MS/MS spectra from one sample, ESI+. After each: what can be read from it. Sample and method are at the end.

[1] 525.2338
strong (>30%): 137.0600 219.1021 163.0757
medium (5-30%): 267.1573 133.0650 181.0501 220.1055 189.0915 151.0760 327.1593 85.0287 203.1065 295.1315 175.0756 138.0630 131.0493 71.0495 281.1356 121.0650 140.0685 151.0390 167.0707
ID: Likely formula C26H36O11 ([M+H]+, ion C26H37O11+). RT 128 s.
Annotated peaks: 71.0495 = C4H7O+; 85.0287 = C4H5O2+; 121.0650 = C8H9O+; 131.0493 = C9H7O+; 133.0650 = C9H9O+; 137.0600 = C8H9O2+; 151.0390 = C8H7O3+; 151.0760 = C9H11O2+; 163.0757 = C10H11O2+; 167.0707 = C9H11O3+; 175.0756 = C11H11O2+; 181.0501 = C9H9O4+; 189.0915 = C12H13O2+; 203.1065 = C13H15O2+; 219.1021 = C13H15O3+; 327.1593 = C20H23O4+
Ranked candidates for C26H36O11 [M+H]+: 0.13 Secoisolariciresinol monoglucoside, COc1cc(CC(CO)C(COC2OC(CO)C(O)C(O)C2O)Cc2ccc(O)c(OC)c2)ccc1O; 0.87 none of these

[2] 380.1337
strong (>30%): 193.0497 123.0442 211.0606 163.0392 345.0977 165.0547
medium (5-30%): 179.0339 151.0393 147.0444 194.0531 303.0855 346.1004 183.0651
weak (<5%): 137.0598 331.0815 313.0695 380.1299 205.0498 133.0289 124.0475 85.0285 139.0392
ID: Likely formula C18H18O8 ([M+NH4]+, ion C18H22NO8+). RT 23 s.
Annotated peaks: 123.0442 = C7H7O2+; 147.0444 = C9H7O2+; 151.0393 = C8H7O3+; 163.0392 = C9H7O3+; 165.0547 = C9H9O3+; 179.0339 = C9H7O4+; 183.0651 = C9H11O4+; 193.0497 = C10H9O4+; 211.0606 = C10H11O5+; 303.0855 = C16H15O6+; 345.0977 = C18H17O7+
Ranked candidates for C18H18O8 [M+NH4]+: 0.24 COC(=O)Cc1c(O)cc(O)c2c1OC(c1ccc(O)c(O)c1)C(O)C2; 0.76 none of these

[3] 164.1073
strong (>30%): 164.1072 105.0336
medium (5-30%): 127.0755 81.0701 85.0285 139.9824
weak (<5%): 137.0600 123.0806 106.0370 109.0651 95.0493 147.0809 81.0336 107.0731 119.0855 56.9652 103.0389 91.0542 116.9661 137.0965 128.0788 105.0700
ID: Ion formula C10H14NO+; adduct and structure open. RT 26 s.
Annotated peaks: 81.0336 = C5H5O+; 81.0701 = C6H9+; 91.0542 = C7H7+; 95.0493 = C6H7O+; 105.0336 = C7H5O+; 105.0700 = C8H9+; 109.0651 = C7H9O+; 119.0855 = C9H11+; 137.0965 = C9H13O+; 147.0809 = C10H11O+; 164.1072 = precursor

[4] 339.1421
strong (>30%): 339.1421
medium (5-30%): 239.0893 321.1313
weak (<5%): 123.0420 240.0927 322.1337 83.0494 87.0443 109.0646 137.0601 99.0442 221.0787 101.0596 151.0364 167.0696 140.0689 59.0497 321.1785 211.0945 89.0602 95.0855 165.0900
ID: Likely formula C15H24O7 ([M+Na]+, ion C15H24NaO7+). RT 92 s.
Annotated peaks: 59.0497 = C3H7O+; 83.0494 = C5H7O+; 87.0443 = C4H7O2+; 99.0442 = C5H7O2+; 101.0596 = C5H9O2+; 109.0646 = C7H9O+; 123.0420 = C5H8NaO2+; 137.0601 = C8H9O2+; 151.0364 = C6H8NaO3+; 167.0696 = C9H11O3+; 221.0787 = C10H14NaO4+; 239.0893 = C10H16NaO5+; 321.1313 = C15H22NaO6+; 339.1421 = precursor

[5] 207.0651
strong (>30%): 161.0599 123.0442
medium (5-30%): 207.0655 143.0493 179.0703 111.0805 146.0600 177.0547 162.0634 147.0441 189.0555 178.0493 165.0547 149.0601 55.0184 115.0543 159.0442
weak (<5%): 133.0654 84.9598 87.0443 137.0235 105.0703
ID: Ion formula C11H11O4+; adduct and structure open. RT 43 s.
Annotated peaks: 55.0184 = C3H3O+; 87.0443 = C4H7O2+; 115.0543 = C9H7+; 123.0442 = C7H7O2+; 133.0654 = C9H9O+; 137.0235 = C7H5O3+; 143.0493 = C10H7O+; 147.0441 = C9H7O2+; 149.0601 = C9H9O2+; 159.0442 = C10H7O2+; 161.0599 = C10H9O2+; 165.0547 = C9H9O3+; 177.0547 = C10H9O3+; 179.0703 = C10H11O3+; 189.0555 = C11H9O3+; 207.0655 = precursor

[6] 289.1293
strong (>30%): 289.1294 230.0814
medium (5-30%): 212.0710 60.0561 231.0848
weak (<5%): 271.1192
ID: Ion formula probably C14H17N4O3+. RT 38 s.
Annotated peaks: 212.0710 = C13H10NO2+; 230.0814 = C13H12NO3+; 271.1192 = C14H15N4O2+; 289.1294 = precursor

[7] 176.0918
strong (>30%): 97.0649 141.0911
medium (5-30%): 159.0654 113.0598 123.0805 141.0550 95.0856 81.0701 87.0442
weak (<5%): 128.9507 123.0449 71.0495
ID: Ion formula C7H14NO4+; adduct and structure open. RT 37 s.
Annotated peaks: 81.0701 = C6H9+; 87.0442 = C4H7O2+; 97.0649 = C6H9O+; 113.0598 = C6H9O2+; 123.0449 = C7H7O2+; 141.0550 = C7H9O3+; 159.0654 = C7H11O4+

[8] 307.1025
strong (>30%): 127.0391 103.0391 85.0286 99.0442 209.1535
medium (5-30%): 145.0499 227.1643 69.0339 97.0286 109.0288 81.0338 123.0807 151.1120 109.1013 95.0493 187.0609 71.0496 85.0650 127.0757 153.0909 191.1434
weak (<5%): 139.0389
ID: Ion formula C12H19O9+; adduct and structure open. RT 65 s.
Annotated peaks: 69.0339 = C4H5O+; 71.0496 = C4H7O+; 81.0338 = C5H5O+; 85.0286 = C4H5O2+; 85.0650 = C5H9O+; 95.0493 = C6H7O+; 97.0286 = C5H5O2+; 99.0442 = C5H7O2+; 103.0391 = C4H7O3+; 109.0288 = C6H5O2+; 109.1013 = C8H13+; 127.0391 = C6H7O3+; 127.0757 = C7H11O2+; 139.0389 = C7H7O3+; 145.0499 = C6H9O4+; 151.1120 = C10H15O+; 153.0909 = C9H13O2+; 187.0609 = C8H11O5+

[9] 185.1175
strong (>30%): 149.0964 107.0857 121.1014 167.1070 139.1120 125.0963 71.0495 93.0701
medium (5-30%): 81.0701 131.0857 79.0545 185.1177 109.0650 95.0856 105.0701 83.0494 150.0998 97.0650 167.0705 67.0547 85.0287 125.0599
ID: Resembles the [M+H-H2O]+ spectrum of 3-hydroxy-4-decenoic acid (CCCCCC=CC(O)CC(=O)O, m/z 169.1223); the precursor differs by +O. 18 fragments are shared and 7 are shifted. Ion formula C10H17O3+. The link is tentative. RT 127 s.
Annotated peaks: 67.0547 = C5H7+; 71.0495 = C4H7O+; 79.0545 = C6H7+; 81.0701 = C6H9+; 83.0494 = C5H7O+; 85.0287 = C4H5O2+; 93.0701 = C7H9+; 95.0856 = C7H11+; 97.0650 = C6H9O+; 105.0701 = C8H9+; 107.0857 = C8H11+; 109.0650 = C7H9O+; 125.0599 = C7H9O2+; 131.0857 = C10H11+; 139.1120 = C9H15O+; 149.0964 = C10H13O+; 167.1070 = C10H15O2+; 185.1177 = precursor

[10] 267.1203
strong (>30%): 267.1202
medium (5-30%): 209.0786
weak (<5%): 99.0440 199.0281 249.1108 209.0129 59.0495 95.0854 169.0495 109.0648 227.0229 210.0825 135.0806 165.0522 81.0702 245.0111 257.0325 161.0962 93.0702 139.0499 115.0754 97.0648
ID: Likely formula C12H20O5 ([M+Na]+, ion C12H20NaO5+). RT 77 s.
Annotated peaks: 59.0495 = C3H7O+; 81.0702 = C6H9+; 93.0702 = C7H9+; 95.0854 = C7H11+; 97.0648 = C6H9O+; 99.0440 = C5H7O2+; 109.0648 = C7H9O+; 115.0754 = C6H11O2+; 135.0806 = C9H11O+; 161.0962 = C11H13O+; 165.0522 = C7H10NaO3+; 169.0495 = C8H9O4+; 209.0786 = C9H14NaO4+; 249.1108 = C12H18NaO4+; 267.1202 = precursor

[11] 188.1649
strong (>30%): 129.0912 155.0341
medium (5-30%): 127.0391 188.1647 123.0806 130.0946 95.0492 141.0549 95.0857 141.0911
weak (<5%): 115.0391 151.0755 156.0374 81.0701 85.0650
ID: Likely formula C10H22NO2 ([M]+, ion C10H22NO2+). Class: Organonitrogen compounds. RT 85 s.
Annotated peaks: 95.0492 = C6H7O+; 95.0857 = C7H11+; 129.0912 = C7H13O2+; 188.1647 = precursor
Ranked candidates for C10H22NO2 [M]+: 0.16 trimethyl-[2-(3-methylbutanoyloxy)ethyl]azanium, CC(C)CC(=O)OCC[N+](C)(C)C; 0.08 trimethyl(2-pentanoyloxyethyl)azanium, CCCCC(=O)OCC[N+](C)(C)C; 0.76 none of these

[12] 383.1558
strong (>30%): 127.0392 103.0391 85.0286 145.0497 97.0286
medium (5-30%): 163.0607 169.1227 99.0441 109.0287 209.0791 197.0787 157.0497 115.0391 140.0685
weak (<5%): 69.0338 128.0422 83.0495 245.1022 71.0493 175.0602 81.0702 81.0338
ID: Likely formula C15H26O11 ([M+H]+, ion C15H27O11+). RT 47 s.
Annotated peaks: 69.0338 = C4H5O+; 83.0495 = C5H7O+; 85.0286 = C4H5O2+; 97.0286 = C5H5O2+; 99.0441 = C5H7O2+; 103.0391 = C4H7O3+; 109.0287 = C6H5O2+; 115.0391 = C5H7O3+; 127.0392 = C6H7O3+; 145.0497 = C6H9O4+; 157.0497 = C7H9O4+; 163.0607 = C6H11O5+; 169.1227 = C10H17O2+; 245.1022 = C11H17O6+

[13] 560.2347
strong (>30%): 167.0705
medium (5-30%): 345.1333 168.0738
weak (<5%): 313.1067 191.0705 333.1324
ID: Likely formula C25H34O13 ([M+NH4]+, ion C25H38NO13+). RT 63 s.
Annotated peaks: 167.0705 = C9H11O3+

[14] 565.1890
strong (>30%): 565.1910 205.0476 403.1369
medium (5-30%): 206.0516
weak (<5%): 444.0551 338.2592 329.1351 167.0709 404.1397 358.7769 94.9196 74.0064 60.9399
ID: Likely formula C25H34O13 ([M+Na]+, ion C25H34NaO13+). RT 78 s.
Annotated peaks: 167.0709 = C9H11O3+; 205.0476 = C9H10NaO4+; 329.1351 = C17H22NaO5+; 403.1369 = C19H24NaO8+; 565.1910 = precursor

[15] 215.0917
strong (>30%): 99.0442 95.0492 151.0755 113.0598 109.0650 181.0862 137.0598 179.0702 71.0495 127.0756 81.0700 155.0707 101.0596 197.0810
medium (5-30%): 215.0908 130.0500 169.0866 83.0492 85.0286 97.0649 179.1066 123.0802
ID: Ion formula probably C10H15O5+. RT 67 s.
Annotated peaks: 71.0495 = C4H7O+; 81.0700 = C6H9+; 83.0492 = C5H7O+; 85.0286 = C4H5O2+; 95.0492 = C6H7O+; 97.0649 = C6H9O+; 99.0442 = C5H7O2+; 101.0596 = C5H9O2+; 109.0650 = C7H9O+; 113.0598 = C6H9O2+; 127.0756 = C7H11O2+; 137.0598 = C8H9O2+; 151.0755 = C9H11O2+; 155.0707 = C8H11O3+; 169.0866 = C9H13O3+; 179.0702 = C10H11O3+; 197.0810 = C10H13O4+; 215.0908 = precursor

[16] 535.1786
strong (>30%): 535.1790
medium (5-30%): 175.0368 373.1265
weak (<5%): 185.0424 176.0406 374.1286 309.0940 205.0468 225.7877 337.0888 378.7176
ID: Ion formula C24H32NaO12+; adduct and structure open. RT 64 s.
Annotated peaks: 175.0368 = C8H8NaO3+; 185.0424 = C6H10NaO5+; 373.1265 = C18H22NaO7+; 535.1790 = precursor

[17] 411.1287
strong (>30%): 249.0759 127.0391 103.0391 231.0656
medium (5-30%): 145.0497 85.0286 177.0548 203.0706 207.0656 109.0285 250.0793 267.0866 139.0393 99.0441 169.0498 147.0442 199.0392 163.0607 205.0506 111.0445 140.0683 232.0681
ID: Ion formula C19H23O10+; adduct and structure open. RT 95 s.
Annotated peaks: 85.0286 = C4H5O2+; 99.0441 = C5H7O2+; 103.0391 = C4H7O3+; 109.0285 = C6H5O2+; 111.0445 = C6H7O2+; 127.0391 = C6H7O3+; 139.0393 = C7H7O3+; 145.0497 = C6H9O4+; 147.0442 = C9H7O2+; 163.0607 = C6H11O5+; 169.0498 = C8H9O4+; 177.0548 = C10H9O3+; 199.0392 = C12H7O3+; 203.0706 = C12H11O3+; 205.0506 = C11H9O4+; 207.0656 = C11H11O4+; 231.0656 = C13H11O4+; 249.0759 = C13H13O5+; 267.0866 = C13H15O6+

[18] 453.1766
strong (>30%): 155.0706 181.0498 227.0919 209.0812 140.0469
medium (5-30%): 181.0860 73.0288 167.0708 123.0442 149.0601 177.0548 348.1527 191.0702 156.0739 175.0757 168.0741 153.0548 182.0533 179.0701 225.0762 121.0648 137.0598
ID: Ion formula C22H29O10+; adduct and structure open. Class: Organooxygen compounds. RT 121 s.
Annotated peaks: 73.0288 = C3H5O2+; 121.0648 = C8H9O+; 123.0442 = C7H7O2+; 137.0598 = C8H9O2+; 140.0469 = C7H8O3+•; 149.0601 = C9H9O2+; 153.0548 = C8H9O3+; 155.0706 = C8H11O3+; 167.0708 = C9H11O3+; 175.0757 = C11H11O2+; 177.0548 = C10H9O3+; 179.0701 = C10H11O3+; 181.0498 = C9H9O4+; 181.0860 = C10H13O3+; 191.0702 = C11H11O3+; 209.0812 = C11H13O4+; 225.0762 = C11H13O5+; 227.0919 = C11H15O5+

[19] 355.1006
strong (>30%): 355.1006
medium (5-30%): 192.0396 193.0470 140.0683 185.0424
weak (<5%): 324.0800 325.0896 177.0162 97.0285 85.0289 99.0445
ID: Level 3: related to the [M+Na]+ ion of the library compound, COc1cc(OC2OC(COC3OCC(O)(CO)C3O)C(O)C(O)C2O)cc(OC)c1O, with -C5H8O4 (-132.0423 Da). 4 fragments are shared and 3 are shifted. So [M+Na]+ of C14H20O9. Reads as a pentose removed. The scaffold is a hypothesis. RT 35 s.
Annotated peaks: 177.0162 = C7H6NaO4+; 185.0424 = C6H10NaO5+; 192.0396 = C8H9NaO4+•; 193.0470 = C8H10NaO4+; 325.0896 = C13H18NaO8+; 355.1006 = precursor

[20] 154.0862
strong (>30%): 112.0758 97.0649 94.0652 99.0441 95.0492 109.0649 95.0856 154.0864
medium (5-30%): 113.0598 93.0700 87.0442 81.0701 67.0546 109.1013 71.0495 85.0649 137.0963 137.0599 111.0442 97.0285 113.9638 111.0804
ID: Ion formula C8H12NO2+; adduct and structure open. RT 60 s.
Annotated peaks: 67.0546 = C5H7+; 71.0495 = C4H7O+; 81.0701 = C6H9+; 85.0649 = C5H9O+; 87.0442 = C4H7O2+; 93.0700 = C7H9+; 94.0652 = C6H8N+; 95.0492 = C6H7O+; 95.0856 = C7H11+; 97.0285 = C5H5O2+; 97.0649 = C6H9O+; 99.0441 = C5H7O2+; 109.0649 = C7H9O+; 111.0442 = C6H7O2+; 111.0804 = C7H11O+; 112.0758 = C6H10NO+; 113.0598 = C6H9O2+; 137.0599 = C8H9O2+; 154.0864 = precursor

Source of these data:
Organism: Homo sapiens
Mass spectrometer: Q Exactive
Study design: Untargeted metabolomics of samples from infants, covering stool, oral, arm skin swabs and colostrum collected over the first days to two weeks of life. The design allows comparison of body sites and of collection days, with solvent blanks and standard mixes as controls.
Run details: material: arm skin swab; extract: ethanol-water (9:1); time: day 1; method: C18 reverse phase, positive ESI, Q Exactive
Accession: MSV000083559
